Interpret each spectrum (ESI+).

add_spectrum(id=1, charge_state="1+", selected_ion_mz=375.2152, data=[(105.070,3098,"C8H9+"),(107.085,2732,"C8H11+"),(117.070,1555,"C9H9+"),(119.085,2140,"C9H11+"),(121.064,7114,"C8H9O+"),(131.085,1614,"C10H11+"),(133.101,1700,"C10H13+"),(135.080,8813,"C9H11O+"),(143.085,1265,"C11H11+"),(145.064,1582,"C10H9O+"),(145.101,1217,"C11H13+"),(147.080,1589,"C10H11O+"),(158.072,1301),(159.080,3596,"C11H11O+"),(161.096,10000,"C11H13O+"),(171.079,1368,"C12H11O+"),(172.087,1185),(173.095,2041,"C12H13O+"),(185.095,6704,"C13H13O+"),(187.111,2629,"C13H15O+"),(193.100,1191,"C15H13+"),(195.080,1017,"C14H11O+"),(196.087,1404),(197.095,1149,"C14H13O+"),(199.111,1067,"C14H15O+"),(209.095,2632),(210.103,1174),(211.111,4514,"C15H15O+"),(222.103,1331),(223.111,2252),(225.127,1114,"C16H17O+"),(236.119,981),(237.127,1395),(238.134,991),(251.142,1232),(265.158,2484,"C19H21O+")])
Assignment: Likely formula C22H30O5 ([M+H]+, ion C22H31O5+). It comes off at 10.6 min.

add_spectrum(id=2, charge_state="1+", selected_ion_mz=213.1384, data=[(107.060,1185,"C6H7N2+"),(121.076,7388,"C7H9N2+ loss of C7H8"),(122.083,10000)])
Assignment: Likely formula C14H16N2 ([M+H]+, ion C14H17N2+). It comes off at 13.0 min.
Ranked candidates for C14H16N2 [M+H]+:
  3,5-dimethyl-2-(2-phenylethyl)pyrazine, Cc1cnc(CCc2ccccc2)c(C)n1: 0.09
  2,5-dimethyl-3-(2-phenylethyl)pyrazine, Cc1cnc(C)c(CCc2ccccc2)n1 (in silico): 0.03
  other: 0.88

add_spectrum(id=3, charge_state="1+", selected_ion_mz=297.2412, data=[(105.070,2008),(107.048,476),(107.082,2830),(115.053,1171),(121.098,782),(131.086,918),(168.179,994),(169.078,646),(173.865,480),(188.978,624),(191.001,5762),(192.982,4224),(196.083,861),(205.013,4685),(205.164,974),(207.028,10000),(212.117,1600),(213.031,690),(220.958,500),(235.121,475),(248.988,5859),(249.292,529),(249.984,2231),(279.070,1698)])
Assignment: Unassigned. It comes off at 19.5 min.

add_spectrum(id=4, charge_state="1+", selected_ion_mz=277.2155, data=[(105.068,10000,"C8H9+"),(107.047,1294),(107.085,5801,"C8H11+"),(109.062,546),(115.052,578),(117.069,504,"C9H9+"),(119.084,2196,"C9H11+"),(121.062,529),(121.102,550,"C9H13+"),(128.059,1841),(129.070,1105,"C10H9+"),(131.085,752,"C10H11+"),(133.062,624),(133.100,413,"C10H13+"),(142.072,528),(143.085,1547,"C11H11+"),(147.118,969,"C11H15+"),(151.106,543),(156.088,447),(177.124,1185),(187.117,553),(205.079,612)])
Assignment: Ion formula C18H29O2+; adduct and structure open. Likely class: Prenol lipids. It comes off at 17.6 min.

add_spectrum(id=5, charge_state="1+", selected_ion_mz=663.4499, data=[(250.086,608),(383.139,3347,"C22H24O4P+"),(439.201,3396,"C26H32O4P+"),(495.263,10000,"C30H40O4P+"),(551.320,2393),(607.392,703,"C38H56O4P+ loss of C4H8")])
Assignment: Level 3: C42H63O4P | [M+H]+ | Tris(2,4-di-tert-butylphenyl)phosphate or isomer | CC(C)(C)c1ccc(OP(=O)(Oc2ccc(C(C)(C)C)cc2C(C)(C)C)Oc2ccc(C(C)(C)C)cc2C(C)(C)C)c(C(C)(C)C)c1. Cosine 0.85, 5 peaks. It comes off at 22.6 min.

add_spectrum(id=6, charge_state="1+", selected_ion_mz=282.2785, data=[(100.075,10000,"C5H10NO+"),(100.113,4553,"C6H14N+"),(105.069,8936,"C8H9+"),(107.084,6626,"C8H11+"),(111.081,3457,"C7H11O+"),(111.918,643),(114.089,4856),(121.100,1229,"C9H13+"),(125.096,6699,"C8H13O+"),(126.130,1000),(132.061,1730),(147.115,1070,"C11H15+"),(160.081,1015),(240.263,1819),(250.717,429),(277.083,778)])
Assignment: Ion formula C18H36NO+; adduct and structure open. It comes off at 20.7 min.

add_spectrum(id=7, charge_state="1+", selected_ion_mz=279.1156, data=[(103.054,7759,"C8H7+"),(105.070,1014,"C8H9+"),(112.026,742),(116.050,762,"C8H6N+"),(118.064,1641,"C8H8N+"),(119.072,444),(120.081,10000,"C8H10N+"),(127.051,875,"C5H7N2O2+"),(128.049,2251,"C9H6N+"),(128.060,1426),(130.064,4023,"C9H8N+"),(131.048,2917,"C9H7O+"),(132.081,462,"C9H10N+"),(140.056,598),(143.084,542,"C11H11+"),(147.090,1146,"C9H11N2+"),(156.080,434,"C11H10N+"),(158.059,672,"C10H8NO+"),(175.087,1781,"C10H11N2O+"),(186.089,955,"C12H12NO+ loss of C2H7NOS")])
Assignment: Likely formula C14H18N2O2S ([M+H]+, ion C14H19N2O2S+). It comes off at 8.4 min.
Ranked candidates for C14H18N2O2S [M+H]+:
  3-benzyl-6-(2-methylsulfanylethyl)piperazine-2,5-dione, CSCCC1NC(=O)C(Cc2ccccc2)NC1=O (in silico): 0.21
  other: 0.79

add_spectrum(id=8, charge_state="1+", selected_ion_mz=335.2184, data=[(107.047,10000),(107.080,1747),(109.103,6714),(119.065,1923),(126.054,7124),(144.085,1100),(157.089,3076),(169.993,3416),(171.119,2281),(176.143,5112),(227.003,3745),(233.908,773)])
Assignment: No annotation. It comes off at 15.0 min.

add_spectrum(id=9, charge_state="1+", selected_ion_mz=315.1946, data=[(105.069,3713,"C8H9+"),(107.084,683,"C8H11+"),(109.101,609,"C8H13+"),(117.069,934,"C9H9+"),(119.085,2598,"C9H11+"),(121.064,4680,"C8H9O+"),(123.079,864,"C8H11O+"),(128.061,613),(129.069,925,"C10H9+"),(131.084,2412,"C10H11+"),(133.100,1975,"C10H13+"),(135.080,1846,"C9H11O+"),(141.069,1272,"C11H9+"),(143.084,746,"C11H11+"),(144.056,718),(145.064,2405,"C10H9O+"),(146.072,3213),(147.080,1226,"C10H11O+"),(154.077,870),(158.072,4133),(159.080,5674,"C11H11O+"),(159.116,1108,"C12H15+"),(161.095,10000,"C11H13O+"),(169.100,605,"C13H13+"),(171.079,1892,"C12H11O+"),(172.088,2776),(173.096,1140,"C12H13O+"),(183.080,579,"C13H11O+"),(185.095,1547,"C13H13O+"),(187.111,2313,"C13H15O+"),(193.101,589),(195.079,525),(196.087,638),(209.095,1124),(211.111,1257,"C15H15O+"),(213.126,760,"C15H17O+")])
Assignment: Likely formula C20H26O3 ([M+H]+, ion C20H27O3+). It comes off at 12.0 min.
Ranked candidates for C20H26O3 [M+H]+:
  CC1CC2C(C(O)CC3(C)C(=O)CCC23)C2(C)C=CC(=O)C=C12: 0.24
  CC1CC2=CC(=O)C=CC2(C)C2C(O)CC3(C)C(=O)CCC3C12 (in silico): 0.05
  CC12C=CC(=O)C=C1C(CO)CC1C2CCC2(C)C(=O)CCC12: 0.04
  other: 0.67

add_spectrum(id=10, charge_state="1+", selected_ion_mz=204.0470, data=[(105.071,714,"C8H9+ loss of C3HNOS"),(108.080,1050),(110.988,1881,"C5H3OS+ loss of C6H7N"),(118.073,1118),(120.044,10000,"C7H6NO+ loss of C4H4S"),(131.071,1409),(132.079,629,"C9H10N+ loss of C2OS"),(133.077,631),(146.059,599,"C9H8NO+ loss of C2H2S"),(159.005,512),(178.079,640)])
Assignment: Level 4: C11H10NOS+. It comes off at 11.6 min.

add_spectrum(id=11, charge_state="1+", selected_ion_mz=357.2049, data=[(105.070,3845,"C8H9+"),(107.085,1545,"C8H11+"),(117.069,1504,"C9H9+"),(119.085,1245,"C9H11+"),(121.064,10000,"C8H9O+"),(131.084,1509,"C10H11+"),(133.063,1094,"C9H9O+"),(133.100,1110,"C10H13+"),(135.080,6372,"C9H11O+"),(143.084,1072,"C11H11+"),(145.063,1558,"C10H9O+"),(145.101,1056,"C11H13+"),(146.072,1222),(147.079,1855,"C10H11O+"),(158.071,1103),(159.080,2039,"C11H11O+"),(161.094,7051,"C11H13O+"),(173.094,1630,"C12H13O+"),(185.095,4001,"C13H13O+"),(187.111,2118,"C13H15O+"),(189.090,1359,"C12H13O2+"),(193.100,1915,"C15H13+"),(195.079,1602,"C14H11O+"),(196.087,2168),(197.094,1552,"C14H13O+"),(209.095,3081,"C15H13O+"),(210.102,1143),(211.111,6143,"C15H15O+"),(222.102,1986),(223.111,2269,"C16H15O+"),(225.125,1583,"C16H17O+"),(237.124,1338),(238.135,1410),(251.141,1826,"C18H19O+"),(253.158,1209,"C18H21O+"),(265.159,1698,"C19H21O+ loss of C3H8O3")])
Assignment: Ion formula C22H29O4+; adduct and structure open. It comes off at 10.9 min.

add_spectrum(id=12, charge_state="1+", selected_ion_mz=211.0860, data=[(115.054,9233,"C9H7+ loss of C4H4N2O"),(139.054,906,"C11H7+ loss of C2H4N2O"),(140.049,4719,"C10H6N+ loss of C3H5NO"),(142.064,1478,"C10H8N+ loss of C3H3NO"),(166.064,1642,"C12H8N+ loss of CH3NO"),(167.060,3513,"C11H7N2+ loss of C2H4O"),(168.068,3145),(169.076,10000,"C11H9N2+ loss of C2H2O"),(192.068,2649),(193.075,3206,"C13H9N2+ loss of H2O")])
Assignment: Likely formula C13H10N2O ([M+H]+, ion C13H11N2O+). It comes off at 12.6 min.

add_spectrum(id=13, charge_state="1+", selected_ion_mz=375.2152, data=[(105.069,3289,"C8H9+"),(107.086,2883,"C8H11+"),(117.069,1605,"C9H9+"),(119.085,2430,"C9H11+"),(121.064,7207,"C8H9O+"),(131.085,2578,"C10H11+"),(133.101,2347,"C10H13+"),(135.080,10000,"C9H11O+"),(143.085,1483,"C11H11+"),(145.064,1448,"C10H9O+"),(145.099,1392,"C11H13+"),(146.072,1472),(147.079,1567,"C10H11O+"),(158.071,2083),(159.080,4053,"C11H11O+"),(161.095,10000,"C11H13O+"),(172.087,1444),(173.095,1990,"C12H13O+"),(175.111,1188,"C12H15O+"),(185.095,8325,"C13H13O+"),(187.111,3701,"C13H15O+"),(193.101,1489,"C15H13+"),(196.088,1576),(209.095,2732),(210.103,1591),(211.111,5078,"C15H15O+"),(222.103,1609),(223.111,1906),(224.118,1109),(225.127,1593,"C16H17O+"),(236.118,1501),(237.127,2291),(238.133,1989),(251.143,1339),(253.158,1329,"C18H21O+"),(265.158,2505,"C19H21O+")])
Assignment: Likely formula C22H30O5 ([M+H]+, ion C22H31O5+). It comes off at 11.0 min.

add_spectrum(id=14, charge_state="1+", selected_ion_mz=194.0629, data=[(104.049,3296,"C7H6N+ loss of C3H6OS"),(105.057,1116),(106.064,578,"C7H8N+ loss of C3H4OS"),(107.072,789),(108.081,565,"C7H10N+ loss of C3H2OS"),(110.006,627,"C5H4NS+ loss of C5H8O"),(111.026,1439,"C6H7S+ loss of C4H5NO"),(112.022,1229,"C5H6NS+ loss of C5H6O"),(117.058,1119),(118.063,2751,"C8H8N+ loss of C2H4OS"),(119.071,1226),(120.081,690,"C8H10N+ loss of C2H2OS"),(123.012,1340),(123.027,514,"C7H7S+ loss of C3H5NO"),(124.021,3821,"C6H6NS+ loss of C4H6O"),(124.082,506),(130.062,750),(132.077,1093),(133.050,872),(134.093,543),(134.891,613),(135.025,923,"C8H7S+ loss of C2H5NO"),(136.021,5669,"C7H6NS+ loss of C3H6O"),(137.027,1731),(138.000,1816,"C6H4NOS+ loss of C4H8"),(138.036,5747,"C7H8NS+ loss of C3H4O"),(139.043,1042),(148.020,10000,"C8H6NS+ loss of C2H6O"),(148.109,781),(150.033,629),(152.052,5850,"C8H10NS+ loss of C2H2O"),(164.015,1279,"C8H6NOS+ loss of C2H6"),(165.023,4609),(166.032,1033,"C8H8NOS+ loss of C2H4"),(166.067,2747,"C9H12NS+ loss of CO"),(176.052,8423,"C10H10NS+ loss of H2O")])
Assignment: Best ion formula, uncertain: C10H12NOS+. It comes off at 9.7 min.
Ranked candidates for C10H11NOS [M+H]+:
  4-ethyl-1,4-benzothiazin-3-one, CCN1C(=O)CSc2ccccc21: 0.15
  other: 0.85

add_spectrum(id=15, charge_state="1+", selected_ion_mz=219.1122, data=[(103.055,4741,"C8H7+"),(104.050,2455,"C7H6N+"),(105.056,2141),(105.069,2507,"C8H9+"),(106.064,1082,"C7H8N+"),(107.059,4951,"C6H7N2+"),(108.068,2229),(111.043,1011,"C6H7O2+"),(115.055,1757,"C9H7+"),(117.057,6797),(118.065,4851,"C8H8N+"),(120.068,1610),(120.079,1218,"C8H10N+ loss of C4H5NO2"),(121.076,6675,"C7H9N2+ loss of C5H6O2"),(122.083,3186),(127.056,1048),(130.061,3142),(131.070,4707),(132.067,3374),(132.078,2698),(133.075,3530,"C8H9N2+ loss of C4H6O2"),(134.058,1110),(145.075,8447,"C9H9N2+ loss of C3H6O2"),(146.057,1094),(146.085,1578),(147.092,3552,"C9H11N2+ loss of C3H4O2"),(157.075,7676,"C10H9N2+ loss of C2H6O2"),(158.082,5371),(159.090,10000,"C10H11N2+ loss of C2H4O2"),(160.073,1110),(161.106,1542,"C10H13N2+ loss of C2H2O2"),(171.090,4709,"C11H11N2+ loss of CH4O2"),(172.100,2000),(173.106,6597,"C11H13N2+ loss of CH2O2"),(176.055,2837),(185.068,2642)])
Assignment: Likely formula C12H14N2O2 ([M+H]+, ion C12H15N2O2+). It comes off at 7.8 min.

add_spectrum(id=16, charge_state="1+", selected_ion_mz=167.1175, data=[(106.055,634),(106.064,867,"C7H8N+ loss of C2H7NO"),(107.060,2581,"C6H7N2+ loss of C3H8O"),(108.069,1866),(108.080,3020,"C7H10N+ loss of C2H5NO"),(109.075,1755,"C6H9N2+ loss of C3H6O"),(117.055,547),(118.063,865),(119.059,1384,"C7H7N2+ loss of C2H8O"),(120.068,527),(120.079,415),(121.076,10000,"C7H9N2+ loss of C2H6O"),(122.084,1399),(123.090,815,"C7H11N2+ loss of C2H4O"),(133.076,3191,"C8H9N2+ loss of CH6O"),(134.083,3560),(135.092,3823,"C8H11N2+ loss of CH4O"),(136.099,1898),(137.106,2371,"C8H13N2+ loss of CH2O"),(149.107,1131,"C9H13N2+ loss of H2O")])
Assignment: Likely formula C9H14N2O ([M+H]+, ion C9H15N2O+). It comes off at 6.8 min.

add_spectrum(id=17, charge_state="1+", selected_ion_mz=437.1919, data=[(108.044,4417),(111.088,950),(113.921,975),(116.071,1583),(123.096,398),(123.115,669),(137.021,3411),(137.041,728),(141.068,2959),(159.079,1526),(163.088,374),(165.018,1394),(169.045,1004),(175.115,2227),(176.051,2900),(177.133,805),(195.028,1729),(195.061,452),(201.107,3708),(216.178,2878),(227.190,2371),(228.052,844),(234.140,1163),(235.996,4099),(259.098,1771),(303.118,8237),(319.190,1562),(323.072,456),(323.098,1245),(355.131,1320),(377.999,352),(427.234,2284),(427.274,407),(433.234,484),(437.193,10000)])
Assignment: Not annotated. It comes off at 15.3 min.

add_spectrum(id=18, charge_state="1+", selected_ion_mz=339.1691, data=[(103.053,1052,"C8H7+"),(105.070,1722,"C8H9+"),(107.049,457,"C7H7O+"),(117.057,415),(118.064,783,"C8H8N+"),(120.080,6104,"C8H10N+"),(129.070,602,"C10H9+"),(146.096,10000,"C10H12N+")])
Assignment: Ion formula C20H23N2O3+; adduct and structure open. It comes off at 10.1 min.

add_spectrum(id=19, charge_state="1+", selected_ion_mz=391.2100, data=[(105.070,4927,"C8H9+"),(107.085,9834,"C8H11+"),(109.099,2322),(111.053,1655),(117.067,3257),(119.085,2236,"C9H11+"),(121.063,5234,"C8H9O+"),(131.083,4919),(133.101,6675,"C10H13+"),(135.080,7378,"C9H11O+"),(144.044,1711),(145.064,4197,"C10H9O+"),(145.099,3208),(146.073,2173),(158.072,1527),(159.080,7666,"C11H11O+"),(161.095,9585,"C11H13O+"),(169.101,2571,"C13H13+"),(173.096,4590,"C12H13O+"),(177.089,2220),(182.071,1747),(185.094,7915,"C13H13O+"),(187.110,3835,"C13H15O+"),(196.086,1882),(197.089,1836),(210.101,2576),(211.112,10000,"C15H15O+"),(225.126,1421,"C16H17O+"),(233.126,1621),(235.110,2534),(237.124,1522),(238.131,2427),(253.159,3362,"C18H21O+"),(262.108,1963),(277.119,1635),(291.170,2284)])
Assignment: Likely formula C22H30O6 ([M+H]+, ion C22H31O6+). It comes off at 10.4 min.
Ranked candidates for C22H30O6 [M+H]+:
  CC1CC2C(C(O)CC3(C)C2CCC3(O)C(=O)C(O)O)C2(C)C=CC(=O)C=C12: 0.14
  CC1(O)CC2C(C(O)CC3(C)C2CCC3(O)C(=O)CO)C2(C)C=CC(=O)C=C12: 0.06
  CC12C=CC(=O)C=C1C(CO)CC1C2C(O)CC2(C)C1CCC2(O)C(=O)CO: 0.04
  other: 0.76

add_spectrum(id=20, charge_state="1+", selected_ion_mz=279.2311, data=[(105.069,1015,"C8H9+"),(107.085,10000,"C8H11+"),(109.102,2649,"C8H13+"),(111.115,796,"C8H15+"),(117.070,697,"C9H9+"),(119.083,2278),(120.118,442),(121.100,3455,"C9H13+"),(122.096,1354),(123.119,806),(131.087,759),(133.099,823,"C10H13+"),(135.117,919,"C10H15+"),(145.098,1483),(147.115,690,"C11H15+"),(149.024,1207),(151.109,975),(167.057,427),(222.117,641),(234.076,764)])
Assignment: Ion formula C18H31O2+; adduct and structure open. It comes off at 17.2 min.

add_spectrum(id=21, charge_state="1+", selected_ion_mz=255.0758, data=[(127.054,1396,"C10H7+"),(128.050,1461,"C9H6N+"),(140.049,1078,"C10H6N+"),(149.106,459),(154.064,8833,"C11H8N+"),(167.060,592,"C11H7N2+ loss of C3H4O3"),(179.059,488,"C12H7N2+ loss of C2H4O3"),(181.075,10000,"C12H9N2+ loss of C2H2O3"),(182.057,620),(209.071,1444,"C13H9N2O+ loss of CH2O2")])
Assignment: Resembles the [M+H]+ spectrum of methyl 1-oxo-4-(1H-pyrrol-2-yl)-2H-isoquinoline-3-carboxylate (COC(=O)c1[nH]c(=O)c2ccccc2c1-c1ccc[nH]1, m/z 269.0921); the precursor differs by -CH2. 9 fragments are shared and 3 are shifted. That gives C14H10N2O3 ([M+H]+). Treat the relationship as a lead only. It comes off at 11.7 min.

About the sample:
Organism listed for the study: Environmental
Instrument: Agilent 6545 LC/Q-TOF
Medium: GAM medium
Treatment: Methylprednisolone
Title: Drug metabolism by the human gut microbiome
Accession: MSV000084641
